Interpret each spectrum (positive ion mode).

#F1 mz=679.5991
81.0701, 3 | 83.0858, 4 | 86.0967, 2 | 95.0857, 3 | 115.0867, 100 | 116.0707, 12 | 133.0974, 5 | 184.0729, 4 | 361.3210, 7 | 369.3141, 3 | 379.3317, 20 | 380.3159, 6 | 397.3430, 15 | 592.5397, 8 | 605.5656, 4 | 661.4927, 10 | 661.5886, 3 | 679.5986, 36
Ion C41H79N2O5+, likely [M+H]+ of C41H78N2O5; structure open. tR 509 s.
Structure candidates for C41H78N2O5 [M+H]+, most likely first: CCCCCCCCC=CCCCCCCCC(=O)OC(CCCCCCCCCCCCCCC)CC(=O)NC(CCCN)C(=O)O (in silico), p=0.10 | CCCCCCCCC=CCCCCCCCC(=O)OC(CCCCCCCCC)CCCCCCCC(=O)NC(CCCN)C(=O)O, p=0.10 | other, p=0.80
Peak formulas, by exact mass: 679.5986 C41H79N2O5+ (precursor) | 397.3430 C23H45N2O3+ | 380.3159 C23H42NO3+ | 379.3317 C23H43N2O2+ | 361.3210 C23H41N2O+ | 133.0974 C5H13N2O2+ | 116.0707 C5H10NO2+ | 115.0867 C5H11N2O+

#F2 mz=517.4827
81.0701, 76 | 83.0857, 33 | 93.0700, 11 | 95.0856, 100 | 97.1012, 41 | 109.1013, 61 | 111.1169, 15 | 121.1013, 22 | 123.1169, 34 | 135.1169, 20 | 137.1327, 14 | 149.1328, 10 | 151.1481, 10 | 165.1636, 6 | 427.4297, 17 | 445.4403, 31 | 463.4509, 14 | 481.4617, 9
Ion C31H65O5+, likely [M+H]+ of C31H64O5; structure open. tR 515 s.
Peak formulas, by exact mass: 481.4617 C31H61O3+ loss of 2 H2O | 463.4509 C31H59O2+ loss of 3 H2O | 445.4403 C31H57O+ loss of H8O4 | 427.4297 C31H55+ loss of H10O5 | 165.1636 C12H21+ | 151.1481 C11H19+ | 149.1328 C11H17+ | 137.1327 C10H17+ | 135.1169 C10H15+ | 123.1169 C9H15+ | 121.1013 C9H13+ | 111.1169 C8H15+ | 109.1013 C8H13+ | 97.1012 C7H13+ | 95.0856 C7H11+ | 93.0700 C7H9+ | 83.0857 C6H11+ | 81.0701 C6H9+

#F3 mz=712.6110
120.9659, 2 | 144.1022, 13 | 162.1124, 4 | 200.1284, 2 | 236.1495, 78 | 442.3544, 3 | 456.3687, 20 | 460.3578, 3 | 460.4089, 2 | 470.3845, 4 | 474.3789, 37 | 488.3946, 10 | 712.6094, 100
Fragments are those of a DGTS or DGTA betaine lipid. Mass fits DGTS 32:0, C42H81NO7, as [M+H]+. Only the total of carbons and double bonds is known. tR 515 s.
Peak formulas, by exact mass: 712.6094 C42H82NO7+ (precursor) | 488.3946 C27H54NO6+ | 474.3789 C26H52NO6+ | 470.3845 C27H52NO5+ | 456.3687 C26H50NO5+ | 236.1495 C10H22NO5+ | 162.1124 C7H16NO3+ | 144.1022 C7H14NO2+

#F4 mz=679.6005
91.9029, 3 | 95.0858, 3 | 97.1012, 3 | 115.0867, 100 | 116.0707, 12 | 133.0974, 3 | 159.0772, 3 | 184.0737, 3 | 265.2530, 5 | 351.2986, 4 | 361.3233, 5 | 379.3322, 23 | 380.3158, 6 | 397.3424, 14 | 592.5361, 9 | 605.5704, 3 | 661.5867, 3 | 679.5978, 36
Ion C41H79N2O5+, likely [M+H]+ of C41H78N2O5; structure open. tR 517 s.
Structure candidates for C41H78N2O5 [M+H]+, most likely first: CCCCCCCCC=CCCCCCCCC(=O)OC(CCCCCCCCCCCCCCC)CC(=O)NC(CCCN)C(=O)O (in silico), p=0.10 | CCCCCCCCC=CCCCCCCCC(=O)OC(CCCCCCCCC)CCCCCCCC(=O)NC(CCCN)C(=O)O, p=0.10 | other, p=0.80
Peak formulas, by exact mass: 679.5978 C41H79N2O5+ (precursor) | 397.3424 C23H45N2O3+ | 380.3158 C23H42NO3+ | 379.3322 C23H43N2O2+ | 361.3233 C23H41N2O+ | 265.2530 C18H33O+ | 116.0707 C5H10NO2+ | 115.0867 C5H11N2O+

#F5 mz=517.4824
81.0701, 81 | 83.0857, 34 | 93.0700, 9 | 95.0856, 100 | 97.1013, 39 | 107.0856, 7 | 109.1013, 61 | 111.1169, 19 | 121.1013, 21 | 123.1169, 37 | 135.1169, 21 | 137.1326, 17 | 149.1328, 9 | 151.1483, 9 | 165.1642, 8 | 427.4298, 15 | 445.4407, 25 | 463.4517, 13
Ion C31H65O5+, likely [M+H]+ of C31H64O5; structure open. tR 521 s.
Peak formulas, by exact mass: 463.4517 C31H59O2+ loss of 3 H2O | 445.4407 C31H57O+ loss of H8O4 | 427.4298 C31H55+ loss of H10O5 | 165.1642 C12H21+ | 151.1483 C11H19+ | 149.1328 C11H17+ | 137.1326 C10H17+ | 135.1169 C10H15+ | 123.1169 C9H15+ | 121.1013 C9H13+ | 111.1169 C8H15+ | 109.1013 C8H13+ | 107.0856 C8H11+ | 97.1013 C7H13+ | 95.0856 C7H11+ | 93.0700 C7H9+ | 83.0857 C6H11+ | 81.0701 C6H9+

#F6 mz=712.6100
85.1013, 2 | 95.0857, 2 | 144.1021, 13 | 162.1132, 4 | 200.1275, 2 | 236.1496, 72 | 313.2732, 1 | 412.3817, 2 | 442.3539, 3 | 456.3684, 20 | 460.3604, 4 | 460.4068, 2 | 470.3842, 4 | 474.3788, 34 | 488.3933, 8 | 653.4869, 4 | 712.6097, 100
DGTS or DGTA betaine lipid; DGTS 32:0; C42H81NO7; [M+H]+. Only the total of carbons and double bonds is known. tR 522 s.
Peak formulas, by exact mass: 712.6097 C42H82NO7+ (precursor) | 488.3933 C27H54NO6+ | 474.3788 C26H52NO6+ | 470.3842 C27H52NO5+ | 456.3684 C26H50NO5+ | 236.1496 C10H22NO5+ | 162.1132 C7H16NO3+ | 144.1021 C7H14NO2+

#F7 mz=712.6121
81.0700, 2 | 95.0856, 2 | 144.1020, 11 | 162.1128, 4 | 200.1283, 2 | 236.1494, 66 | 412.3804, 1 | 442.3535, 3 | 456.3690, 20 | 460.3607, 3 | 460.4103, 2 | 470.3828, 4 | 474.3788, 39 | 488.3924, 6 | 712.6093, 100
Level 3: DGTS 32:0 | C42H81NO7 | [M+H]+. tR 524 s.
Peak formulas, by exact mass: 712.6093 C42H82NO7+ (precursor) | 474.3788 C26H52NO6+ | 470.3828 C27H52NO5+ | 456.3690 C26H50NO5+ | 236.1494 C10H22NO5+ | 162.1128 C7H16NO3+ | 144.1020 C7H14NO2+

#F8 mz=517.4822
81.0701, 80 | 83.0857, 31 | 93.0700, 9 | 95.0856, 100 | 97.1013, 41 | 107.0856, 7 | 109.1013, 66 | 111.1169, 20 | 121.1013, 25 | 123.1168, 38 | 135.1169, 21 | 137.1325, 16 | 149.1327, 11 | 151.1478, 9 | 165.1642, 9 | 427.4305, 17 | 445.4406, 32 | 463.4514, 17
Ion C31H65O5+, likely [M+H]+ of C31H64O5; structure open. Likely class: Fatty Acyls. tR 527 s.
Peak formulas, by exact mass: 463.4514 C31H59O2+ loss of 3 H2O | 445.4406 C31H57O+ loss of H8O4 | 427.4305 C31H55+ loss of H10O5 | 165.1642 C12H21+ | 151.1478 C11H19+ | 149.1327 C11H17+ | 137.1325 C10H17+ | 135.1169 C10H15+ | 123.1168 C9H15+ | 121.1013 C9H13+ | 111.1169 C8H15+ | 109.1013 C8H13+ | 107.0856 C8H11+ | 97.1013 C7H13+ | 95.0856 C7H11+ | 93.0700 C7H9+ | 83.0857 C6H11+ | 81.0701 C6H9+

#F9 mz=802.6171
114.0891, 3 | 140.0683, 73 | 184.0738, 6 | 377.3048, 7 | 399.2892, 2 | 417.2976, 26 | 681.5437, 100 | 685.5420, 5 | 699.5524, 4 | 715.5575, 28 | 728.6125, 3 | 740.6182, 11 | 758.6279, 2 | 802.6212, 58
Unknown. tR 527 s.

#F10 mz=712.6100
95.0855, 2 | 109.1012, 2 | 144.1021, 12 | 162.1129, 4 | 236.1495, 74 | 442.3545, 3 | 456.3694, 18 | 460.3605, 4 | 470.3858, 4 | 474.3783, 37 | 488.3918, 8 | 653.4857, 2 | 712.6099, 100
DGTS 32:0, C42H81NO7, [M+H]+; DGTS or DGTA betaine lipid by its class-specific fragments. tR 529 s.
Peak formulas, by exact mass: 712.6099 C42H82NO7+ (precursor) | 474.3783 C26H52NO6+ | 470.3858 C27H52NO5+ | 456.3694 C26H50NO5+ | 236.1495 C10H22NO5+ | 162.1129 C7H16NO3+ | 144.1021 C7H14NO2+

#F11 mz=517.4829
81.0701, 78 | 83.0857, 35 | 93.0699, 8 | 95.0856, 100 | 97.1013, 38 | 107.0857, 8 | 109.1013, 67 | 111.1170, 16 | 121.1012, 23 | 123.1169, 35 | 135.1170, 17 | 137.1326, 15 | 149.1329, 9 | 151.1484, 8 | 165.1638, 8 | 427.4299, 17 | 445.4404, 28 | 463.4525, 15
Ion C31H65O5+, likely [M+H]+ of C31H64O5; structure open. tR 533 s.
Peak formulas, by exact mass: 463.4525 C31H59O2+ loss of 3 H2O | 445.4404 C31H57O+ loss of H8O4 | 427.4299 C31H55+ loss of H10O5 | 165.1638 C12H21+ | 151.1484 C11H19+ | 149.1329 C11H17+ | 137.1326 C10H17+ | 135.1170 C10H15+ | 123.1169 C9H15+ | 121.1012 C9H13+ | 111.1170 C8H15+ | 109.1013 C8H13+ | 107.0857 C8H11+ | 97.1013 C7H13+ | 95.0856 C7H11+ | 93.0699 C7H9+ | 83.0857 C6H11+ | 81.0701 C6H9+

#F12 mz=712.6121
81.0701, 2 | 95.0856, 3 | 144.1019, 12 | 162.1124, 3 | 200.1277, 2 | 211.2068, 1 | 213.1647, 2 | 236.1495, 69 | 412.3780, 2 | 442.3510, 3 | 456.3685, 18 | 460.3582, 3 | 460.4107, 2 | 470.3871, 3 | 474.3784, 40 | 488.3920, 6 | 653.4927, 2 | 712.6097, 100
[M+H]+ of DGTS 32:0, C42H81NO7 (rule-based lipid annotation). Only the total of carbons and double bonds is known. tR 533 s.
Peak formulas, by exact mass: 712.6097 C42H82NO7+ (precursor) | 474.3784 C26H52NO6+ | 456.3685 C26H50NO5+ | 236.1495 C10H22NO5+ | 162.1124 C7H16NO3+ | 144.1019 C7H14NO2+

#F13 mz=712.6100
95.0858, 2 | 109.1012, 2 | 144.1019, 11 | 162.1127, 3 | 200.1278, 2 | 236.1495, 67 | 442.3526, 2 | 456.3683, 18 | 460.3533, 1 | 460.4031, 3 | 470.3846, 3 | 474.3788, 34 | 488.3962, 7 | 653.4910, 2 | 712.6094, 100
DGTS or DGTA betaine lipid; DGTS 32:0; C42H81NO7; [M+H]+. tR 535 s.
Peak formulas, by exact mass: 712.6094 C42H82NO7+ (precursor) | 488.3962 C27H54NO6+ | 474.3788 C26H52NO6+ | 470.3846 C27H52NO5+ | 456.3683 C26H50NO5+ | 236.1495 C10H22NO5+ | 162.1127 C7H16NO3+ | 144.1019 C7H14NO2+

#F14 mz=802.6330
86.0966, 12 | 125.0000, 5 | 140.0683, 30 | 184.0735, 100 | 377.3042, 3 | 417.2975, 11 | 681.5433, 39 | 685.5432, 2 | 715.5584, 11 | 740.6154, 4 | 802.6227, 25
Level 3: PC 37:1 | C45H88NO8P | [M+H]+. Sum composition; the individual chains are not resolved. tR 536 s.
Peak formulas, by exact mass: 681.5433 C37H78O8P+ | 184.0735 C5H15NO4P+ | 125.0000 C2H6O4P+ | 86.0966 C5H12N+

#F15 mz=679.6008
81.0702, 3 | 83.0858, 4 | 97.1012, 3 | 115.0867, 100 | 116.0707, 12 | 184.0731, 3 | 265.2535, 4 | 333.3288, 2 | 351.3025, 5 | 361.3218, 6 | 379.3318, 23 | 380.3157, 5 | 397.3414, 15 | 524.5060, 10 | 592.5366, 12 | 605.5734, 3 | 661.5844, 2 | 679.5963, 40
Ion C41H79N2O5+, likely [M+H]+ of C41H78N2O5; structure open. Likely class: Carboxylic acids and derivatives. tR 537 s.
Structure candidates for C41H78N2O5 [M+H]+, most likely first: CCCCCCCCC=CCCCCCCCC(=O)OC(CCCCCCCCCCCCCCC)CC(=O)NC(CCCN)C(=O)O (in silico), p=0.10 | CCCCCCCCC=CCCCCCCCC(=O)OC(CCCCCCCCC)CCCCCCCC(=O)NC(CCCN)C(=O)O, p=0.10 | other, p=0.80
Peak formulas, by exact mass: 679.5963 C41H79N2O5+ (precursor) | 524.5060 C33H66NO3+ | 397.3414 C23H45N2O3+ | 380.3157 C23H42NO3+ | 379.3318 C23H43N2O2+ | 361.3218 C23H41N2O+ | 351.3025 C21H39N2O2+ | 116.0707 C5H10NO2+ | 115.0867 C5H11N2O+ | 83.0858 C6H11+

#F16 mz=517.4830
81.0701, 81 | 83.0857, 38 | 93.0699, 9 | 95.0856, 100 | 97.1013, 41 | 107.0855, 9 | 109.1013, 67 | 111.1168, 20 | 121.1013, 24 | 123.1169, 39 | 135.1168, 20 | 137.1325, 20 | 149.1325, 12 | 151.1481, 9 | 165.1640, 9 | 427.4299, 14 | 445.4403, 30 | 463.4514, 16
Ion C31H65O5+, likely [M+H]+ of C31H64O5; structure open. tR 539 s.
Peak formulas, by exact mass: 463.4514 C31H59O2+ loss of 3 H2O | 445.4403 C31H57O+ loss of H8O4 | 427.4299 C31H55+ loss of H10O5 | 165.1640 C12H21+ | 151.1481 C11H19+ | 149.1325 C11H17+ | 137.1325 C10H17+ | 135.1168 C10H15+ | 123.1169 C9H15+ | 121.1013 C9H13+ | 111.1168 C8H15+ | 109.1013 C8H13+ | 107.0855 C8H11+ | 97.1013 C7H13+ | 95.0856 C7H11+ | 93.0699 C7H9+ | 83.0857 C6H11+ | 81.0701 C6H9+

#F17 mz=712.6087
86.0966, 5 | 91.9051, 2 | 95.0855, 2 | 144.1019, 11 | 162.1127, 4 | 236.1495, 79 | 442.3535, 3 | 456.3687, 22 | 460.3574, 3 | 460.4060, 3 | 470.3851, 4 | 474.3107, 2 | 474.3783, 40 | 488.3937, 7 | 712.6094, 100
DGTS or DGTA betaine lipid; DGTS 32:0; C42H81NO7; [M+H]+. Only the total of carbons and double bonds is known. tR 540 s.
Peak formulas, by exact mass: 712.6094 C42H82NO7+ (precursor) | 488.3937 C27H54NO6+ | 474.3783 C26H52NO6+ | 470.3851 C27H52NO5+ | 456.3687 C26H50NO5+ | 236.1495 C10H22NO5+ | 162.1127 C7H16NO3+ | 144.1019 C7H14NO2+

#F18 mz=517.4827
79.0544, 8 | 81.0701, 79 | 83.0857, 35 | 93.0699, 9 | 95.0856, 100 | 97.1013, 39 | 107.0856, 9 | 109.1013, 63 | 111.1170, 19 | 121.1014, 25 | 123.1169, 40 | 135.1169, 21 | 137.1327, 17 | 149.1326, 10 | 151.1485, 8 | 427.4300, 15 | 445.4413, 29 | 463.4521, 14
Ion C31H65O5+, likely [M+H]+ of C31H64O5; structure open. Likely class: Fatty Acyls. tR 545 s.
Peak formulas, by exact mass: 463.4521 C31H59O2+ loss of 3 H2O | 445.4413 C31H57O+ loss of H8O4 | 427.4300 C31H55+ loss of H10O5 | 151.1485 C11H19+ | 149.1326 C11H17+ | 137.1327 C10H17+ | 135.1169 C10H15+ | 123.1169 C9H15+ | 121.1014 C9H13+ | 111.1170 C8H15+ | 109.1013 C8H13+ | 107.0856 C8H11+ | 97.1013 C7H13+ | 95.0856 C7H11+ | 93.0699 C7H9+ | 83.0857 C6H11+ | 81.0701 C6H9+ | 79.0544 C6H7+

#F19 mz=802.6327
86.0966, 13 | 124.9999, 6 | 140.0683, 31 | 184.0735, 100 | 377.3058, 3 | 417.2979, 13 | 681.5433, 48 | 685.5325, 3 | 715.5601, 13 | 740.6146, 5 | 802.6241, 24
PC 37:1, C45H88NO8P, [M+H]+; phosphatidylcholine by its class-specific fragments. Sum composition; the individual chains are not resolved. tR 545 s.
Peak formulas, by exact mass: 802.6241 C45H89NO8P+ (precursor) | 681.5433 C37H78O8P+ | 184.0735 C5H15NO4P+ | 124.9999 C2H6O4P+ | 86.0966 C5H12N+

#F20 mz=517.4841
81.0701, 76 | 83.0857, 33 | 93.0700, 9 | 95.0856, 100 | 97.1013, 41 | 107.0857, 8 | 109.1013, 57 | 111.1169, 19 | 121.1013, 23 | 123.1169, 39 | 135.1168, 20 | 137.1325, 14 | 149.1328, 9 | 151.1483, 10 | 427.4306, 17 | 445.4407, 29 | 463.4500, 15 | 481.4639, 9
Ion C31H65O5+, likely [M+H]+ of C31H64O5; structure open. Likely class: Fatty Acyls. tR 551 s.
Peak formulas, by exact mass: 481.4639 C31H61O3+ loss of 2 H2O | 463.4500 C31H59O2+ loss of 3 H2O | 445.4407 C31H57O+ loss of H8O4 | 427.4306 C31H55+ loss of H10O5 | 151.1483 C11H19+ | 149.1328 C11H17+ | 137.1325 C10H17+ | 135.1168 C10H15+ | 123.1169 C9H15+ | 121.1013 C9H13+ | 111.1169 C8H15+ | 109.1013 C8H13+ | 107.0857 C8H11+ | 97.1013 C7H13+ | 95.0856 C7H11+ | 93.0700 C7H9+ | 83.0857 C6H11+ | 81.0701 C6H9+

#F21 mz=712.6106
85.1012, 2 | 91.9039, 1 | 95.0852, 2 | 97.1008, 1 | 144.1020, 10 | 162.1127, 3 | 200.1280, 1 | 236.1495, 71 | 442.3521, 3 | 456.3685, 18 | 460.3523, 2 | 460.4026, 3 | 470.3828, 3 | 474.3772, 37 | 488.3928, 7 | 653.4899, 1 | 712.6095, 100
Fragments are those of a DGTS or DGTA betaine lipid. Mass fits DGTS 32:0, C42H81NO7, as [M+H]+. Only the total of carbons and double bonds is known. tR 552 s.
Peak formulas, by exact mass: 712.6095 C42H82NO7+ (precursor) | 456.3685 C26H50NO5+ | 442.3521 C25H48NO5+ | 236.1495 C10H22NO5+ | 162.1127 C7H16NO3+ | 144.1020 C7H14NO2+

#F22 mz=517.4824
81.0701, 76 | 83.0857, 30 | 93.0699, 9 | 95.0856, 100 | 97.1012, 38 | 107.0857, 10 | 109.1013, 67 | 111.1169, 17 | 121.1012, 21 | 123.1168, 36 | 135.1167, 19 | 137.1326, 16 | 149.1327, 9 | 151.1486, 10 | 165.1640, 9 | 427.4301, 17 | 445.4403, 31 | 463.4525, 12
Ion C31H65O5+, likely [M+H]+ of C31H64O5; structure open. tR 557 s.
Peak formulas, by exact mass: 463.4525 C31H59O2+ loss of 3 H2O | 445.4403 C31H57O+ loss of H8O4 | 427.4301 C31H55+ loss of H10O5 | 165.1640 C12H21+ | 151.1486 C11H19+ | 149.1327 C11H17+ | 137.1326 C10H17+ | 135.1167 C10H15+ | 123.1168 C9H15+ | 121.1012 C9H13+ | 111.1169 C8H15+ | 109.1013 C8H13+ | 107.0857 C8H11+ | 97.1012 C7H13+ | 95.0856 C7H11+ | 93.0699 C7H9+ | 83.0857 C6H11+ | 81.0701 C6H9+

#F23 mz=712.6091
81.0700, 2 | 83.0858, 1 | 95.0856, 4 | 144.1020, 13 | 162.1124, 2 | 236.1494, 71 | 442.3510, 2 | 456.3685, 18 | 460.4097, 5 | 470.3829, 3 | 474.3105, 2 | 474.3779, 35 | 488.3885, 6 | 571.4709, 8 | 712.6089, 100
Fragments are those of a DGTS or DGTA betaine lipid. Mass fits DGTS 32:0, C42H81NO7, as [M+H]+. Only the total of carbons and double bonds is known. tR 558 s.
Peak formulas, by exact mass: 712.6089 C42H82NO7+ (precursor) | 474.3779 C26H52NO6+ | 470.3829 C27H52NO5+ | 456.3685 C26H50NO5+ | 236.1494 C10H22NO5+ | 144.1020 C7H14NO2+ | 95.0856 C7H11+

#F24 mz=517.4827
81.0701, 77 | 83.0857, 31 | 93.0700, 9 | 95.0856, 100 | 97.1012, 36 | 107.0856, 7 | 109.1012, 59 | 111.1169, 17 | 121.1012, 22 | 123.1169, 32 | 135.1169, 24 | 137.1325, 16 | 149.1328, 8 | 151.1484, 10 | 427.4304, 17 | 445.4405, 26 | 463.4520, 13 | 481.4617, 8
Ion C31H65O5+, likely [M+H]+ of C31H64O5; structure open. Likely class: Fatty Acyls. tR 563 s.
Peak formulas, by exact mass: 481.4617 C31H61O3+ loss of 2 H2O | 463.4520 C31H59O2+ loss of 3 H2O | 445.4405 C31H57O+ loss of H8O4 | 427.4304 C31H55+ loss of H10O5 | 151.1484 C11H19+ | 149.1328 C11H17+ | 137.1325 C10H17+ | 135.1169 C10H15+ | 123.1169 C9H15+ | 121.1012 C9H13+ | 111.1169 C8H15+ | 109.1012 C8H13+ | 107.0856 C8H11+ | 97.1012 C7H13+ | 95.0856 C7H11+ | 93.0700 C7H9+ | 83.0857 C6H11+ | 81.0701 C6H9+

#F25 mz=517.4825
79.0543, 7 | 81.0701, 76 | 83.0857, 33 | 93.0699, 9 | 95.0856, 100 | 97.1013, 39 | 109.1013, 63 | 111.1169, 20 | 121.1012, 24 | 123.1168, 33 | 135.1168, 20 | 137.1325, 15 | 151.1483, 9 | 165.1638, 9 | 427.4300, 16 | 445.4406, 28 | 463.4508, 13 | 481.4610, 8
Ion C31H65O5+, likely [M+H]+ of C31H64O5; structure open. tR 569 s.
Peak formulas, by exact mass: 481.4610 C31H61O3+ loss of 2 H2O | 463.4508 C31H59O2+ loss of 3 H2O | 445.4406 C31H57O+ loss of H8O4 | 427.4300 C31H55+ loss of H10O5 | 165.1638 C12H21+ | 151.1483 C11H19+ | 137.1325 C10H17+ | 135.1168 C10H15+ | 123.1168 C9H15+ | 121.1012 C9H13+ | 111.1169 C8H15+ | 109.1013 C8H13+ | 97.1013 C7H13+ | 95.0856 C7H11+ | 93.0699 C7H9+ | 83.0857 C6H11+ | 81.0701 C6H9+ | 79.0543 C6H7+

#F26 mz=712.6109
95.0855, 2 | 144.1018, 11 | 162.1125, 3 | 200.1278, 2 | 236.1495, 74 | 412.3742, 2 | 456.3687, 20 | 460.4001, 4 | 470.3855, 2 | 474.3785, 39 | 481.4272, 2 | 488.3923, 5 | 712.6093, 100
Lipid: DGTS 32:0 (C42H81NO7, [M+H]+). Sum composition; the individual chains are not resolved. tR 571 s.
Peak formulas, by exact mass: 712.6093 C42H82NO7+ (precursor) | 474.3785 C26H52NO6+ | 460.4001 C26H54NO5+ | 456.3687 C26H50NO5+ | 236.1495 C10H22NO5+ | 144.1018 C7H14NO2+

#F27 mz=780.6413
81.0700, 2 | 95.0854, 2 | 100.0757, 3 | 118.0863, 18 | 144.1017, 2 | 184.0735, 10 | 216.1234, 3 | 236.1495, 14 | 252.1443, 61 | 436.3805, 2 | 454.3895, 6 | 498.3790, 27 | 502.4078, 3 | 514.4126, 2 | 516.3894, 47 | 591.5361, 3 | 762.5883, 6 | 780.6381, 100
Unassigned. tR 574 s.

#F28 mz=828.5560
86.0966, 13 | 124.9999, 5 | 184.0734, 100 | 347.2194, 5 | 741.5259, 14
[M+H]+ of PC 40:9, C48H78NO8P (rule-based lipid annotation). Sum composition; the individual chains are not resolved. tR 574 s.
Peak formulas, by exact mass: 184.0734 C5H15NO4P+ | 124.9999 C2H6O4P+ | 86.0966 C5H12N+

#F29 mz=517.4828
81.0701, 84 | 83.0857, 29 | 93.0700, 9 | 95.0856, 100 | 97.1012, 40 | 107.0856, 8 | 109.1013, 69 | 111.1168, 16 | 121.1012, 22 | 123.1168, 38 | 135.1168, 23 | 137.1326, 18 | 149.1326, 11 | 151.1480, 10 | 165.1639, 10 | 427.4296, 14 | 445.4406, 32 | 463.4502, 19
Ion C31H65O5+, likely [M+H]+ of C31H64O5; structure open. tR 576 s.
Peak formulas, by exact mass: 463.4502 C31H59O2+ loss of 3 H2O | 445.4406 C31H57O+ loss of H8O4 | 427.4296 C31H55+ loss of H10O5 | 165.1639 C12H21+ | 151.1480 C11H19+ | 149.1326 C11H17+ | 137.1326 C10H17+ | 135.1168 C10H15+ | 123.1168 C9H15+ | 121.1012 C9H13+ | 111.1168 C8H15+ | 109.1013 C8H13+ | 107.0856 C8H11+ | 97.1012 C7H13+ | 95.0856 C7H11+ | 93.0700 C7H9+ | 83.0857 C6H11+ | 81.0701 C6H9+

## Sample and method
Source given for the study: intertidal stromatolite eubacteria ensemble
MS platform: Q Exactive
Preparation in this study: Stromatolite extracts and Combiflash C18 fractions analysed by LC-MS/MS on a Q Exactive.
Setting: intertidal pool
Flag: 1
Material: stromatolite
Data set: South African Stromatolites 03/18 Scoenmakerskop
